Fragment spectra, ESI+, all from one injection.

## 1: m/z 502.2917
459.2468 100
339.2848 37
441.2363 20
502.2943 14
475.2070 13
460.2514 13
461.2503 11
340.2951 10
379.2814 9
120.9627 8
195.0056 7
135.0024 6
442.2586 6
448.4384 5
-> Ion C23H46NNaO7P+, likely [M+Na]+ of C23H46NO7P; structure open. (p = 0.95). tR 399 s.
Peaks:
- 379.2814: C21H40NaO4+
- 441.2363: C21H39NaO6P+ (loss of C2H7NO)
- 459.2468: C21H41NaO7P+ (loss of C2H5N)
- 502.2943: precursor

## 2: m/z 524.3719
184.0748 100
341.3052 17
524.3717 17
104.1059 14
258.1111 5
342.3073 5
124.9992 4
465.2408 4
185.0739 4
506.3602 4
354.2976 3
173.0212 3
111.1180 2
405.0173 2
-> [M+H]+ of LPC 18:0, C26H54NO7P (rule-based lipid annotation). tR 428 s.
Peaks:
- 124.9992: C2H6O4P+
- 258.1111: C8H21NO6P+
- 341.3052: C21H41O3+
- 524.3717: precursor

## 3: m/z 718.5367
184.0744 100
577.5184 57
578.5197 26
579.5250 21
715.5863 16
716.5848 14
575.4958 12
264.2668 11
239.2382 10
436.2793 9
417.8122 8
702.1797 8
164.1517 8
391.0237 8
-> The ion is C39H77NO8P+. Class: Glycerophospholipids. (p = 1.00). tR 537 s.
Peaks:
- 184.0744: C5H15NO4P+
- 239.2382: C16H31O+
- 577.5184: C37H69O4+

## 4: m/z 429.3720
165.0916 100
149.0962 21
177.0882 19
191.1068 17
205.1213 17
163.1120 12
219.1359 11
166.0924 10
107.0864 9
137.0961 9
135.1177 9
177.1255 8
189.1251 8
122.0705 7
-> The ion is C29H49O2+. Class: Prenol lipids. (p = 0.98). tR 608 s.
Candidates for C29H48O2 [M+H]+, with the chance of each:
- Cc1c(C)c2c(c(C)c1O)CCC(C)(C=CCC(C)CCCC(C)CCCC(C)C)O2, p=26%
- something else, p=74%
Peaks:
- 107.0864: C8H11+
- 135.1177: C10H15+
- 137.0961: C9H13O+
- 149.0962: C10H13O+
- 163.1120: C11H15O+
- 165.0916: C10H13O2+
- 191.1068: C12H15O2+
- 205.1213: C13H17O2+

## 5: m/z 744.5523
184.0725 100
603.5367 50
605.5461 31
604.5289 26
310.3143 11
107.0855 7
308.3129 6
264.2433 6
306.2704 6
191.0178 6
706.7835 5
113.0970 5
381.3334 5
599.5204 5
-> The ion is C41H79NO8P+. (p = 0.98). tR 495 s.
Peaks:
- 107.0855: C8H11+
- 113.0970: C7H13O+
- 184.0725: C5H15NO4P+
- 603.5367: C39H71O4+
- 604.5289: C38H70NO4+

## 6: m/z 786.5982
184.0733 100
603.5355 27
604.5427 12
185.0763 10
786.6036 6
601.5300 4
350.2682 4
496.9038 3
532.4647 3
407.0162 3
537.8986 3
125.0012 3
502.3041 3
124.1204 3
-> Level 3: PC 36:2 | C44H84NO8P | [M+H]+. Only the total of carbons and double bonds is known. tR 415 s.
Peaks:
- 184.0733: C5H15NO4P+
- 350.2682: C21H36NO3+
- 601.5300: C36H74O4P+
- 603.5355: C39H71O4+
- 786.6036: precursor

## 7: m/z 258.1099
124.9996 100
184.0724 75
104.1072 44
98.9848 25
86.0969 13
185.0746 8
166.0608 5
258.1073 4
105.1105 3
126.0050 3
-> [M+H]+, C8H20NO6P, C[N+](C)(C)CCOP(=O)([O-])OCC(O)CO, Glycero-3-phosphocholine [level 2]. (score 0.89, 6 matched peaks). tR 17 s.
Peaks:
- 86.0969: C5H12N+
- 98.9848: H4O4P+
- 104.1072: C5H14NO+ choline
- 124.9996: C2H6O4P+
- 258.1073: precursor

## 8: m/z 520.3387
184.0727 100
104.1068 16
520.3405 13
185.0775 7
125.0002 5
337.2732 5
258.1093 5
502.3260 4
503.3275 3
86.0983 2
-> LPC 18:2, C26H50NO7P, [M+H]+; lysophosphatidylcholine by its class-specific fragments. tR 381 s.
Peaks:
- 104.1068: C5H14NO+
- 125.0002: C2H6O4P+
- 184.0727: C5H15NO4P+
- 258.1093: C8H21NO6P+
- 337.2732: C21H37O3+
- 520.3405: precursor

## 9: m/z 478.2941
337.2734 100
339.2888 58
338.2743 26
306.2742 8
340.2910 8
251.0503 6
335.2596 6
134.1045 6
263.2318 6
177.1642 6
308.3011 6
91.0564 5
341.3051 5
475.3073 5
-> Lipid: LPE 18:2 (C23H44NO7P, [M+H]+). tR 727 s.
Peaks:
- 177.1642: C13H21+
- 335.2596: C21H35O3+
- 337.2734: C21H37O3+
- 339.2888: C21H39O3+
- 341.3051: C21H41O3+

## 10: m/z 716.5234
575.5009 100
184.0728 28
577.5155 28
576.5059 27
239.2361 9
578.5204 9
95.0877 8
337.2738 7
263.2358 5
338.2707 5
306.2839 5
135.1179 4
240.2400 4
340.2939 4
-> The ion is C39H75NO8P+. Class: Glycerophospholipids. (p = 1.00). tR 548 s.
Peaks:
- 184.0728: C5H15NO4P+
- 239.2361: C16H31O+
- 263.2358: C18H31O+
- 337.2738: C21H37O3+
- 338.2707: C20H36NO3+
- 575.5009: C37H67O4+

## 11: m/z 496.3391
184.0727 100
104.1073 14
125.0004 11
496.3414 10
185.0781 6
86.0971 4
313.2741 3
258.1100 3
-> Fragments are those of a lysophosphatidylcholine. Mass fits LPC 16:0, C24H50NO7P, as [M+H]+. tR 392 s.
Peaks:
- 104.1073: C5H14NO+
- 125.0004: C2H6O4P+
- 184.0727: C5H15NO4P+
- 496.3414: precursor

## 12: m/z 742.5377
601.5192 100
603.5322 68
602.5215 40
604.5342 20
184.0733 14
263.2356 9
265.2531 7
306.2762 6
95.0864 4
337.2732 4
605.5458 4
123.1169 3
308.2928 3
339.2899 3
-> The ion is C41H77NO8P+. Class: Glycerophospholipids. (p = 0.99). tR 555 s.
Peaks:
- 95.0864: C7H11+
- 184.0733: C5H15NO4P+
- 265.2531: C18H33O+
- 337.2732: C21H37O3+
- 601.5192: C39H69O4+
- 603.5322: C39H71O4+

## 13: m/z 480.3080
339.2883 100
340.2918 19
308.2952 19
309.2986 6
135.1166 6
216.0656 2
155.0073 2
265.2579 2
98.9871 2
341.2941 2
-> lysophosphatidylethanolamine; LPE 18:1; C23H46NO7P; [M+H]+. tR 398 s.
Peaks:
- 135.1166: C10H15+
- 308.2952: C20H38NO+
- 339.2883: C21H39O3+

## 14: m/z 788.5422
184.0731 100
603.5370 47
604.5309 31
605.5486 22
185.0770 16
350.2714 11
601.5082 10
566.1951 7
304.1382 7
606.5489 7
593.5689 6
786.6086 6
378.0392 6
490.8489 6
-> phosphatidylserine; PS 36:2; C42H78NO10P; [M+H]+. tR 396 s.
Peaks:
- 304.1382: C13H22NO7+
- 603.5370: C39H71O4+
- 604.5309: C38H70NO4+
- 605.5486: C39H73O4+
- 606.5489: C38H72NO4+

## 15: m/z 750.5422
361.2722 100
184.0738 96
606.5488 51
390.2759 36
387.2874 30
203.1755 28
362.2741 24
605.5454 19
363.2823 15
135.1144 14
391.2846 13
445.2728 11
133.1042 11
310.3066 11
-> The ion is C43H77NO7P+. (p = 0.99). tR 564 s.
Peaks:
- 184.0738: C5H15NO4P+
- 361.2722: C23H37O3+
- 390.2759: C20H41NO4P+
- 391.2846: C24H39O4+
- 445.2728: C23H42O6P+
- 606.5488: C38H72NO4+

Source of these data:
Source: Homo sapiens
Mass spectrometer: maXis
Sample metadata: material: breast milk; method: positive ESI, C18 RP-UPLC, maXis Impact, 5 uL injection; clinical group: healthy; extract: methanol-water (4:1)
Tags: breast milk, GNPS, SEED CMI
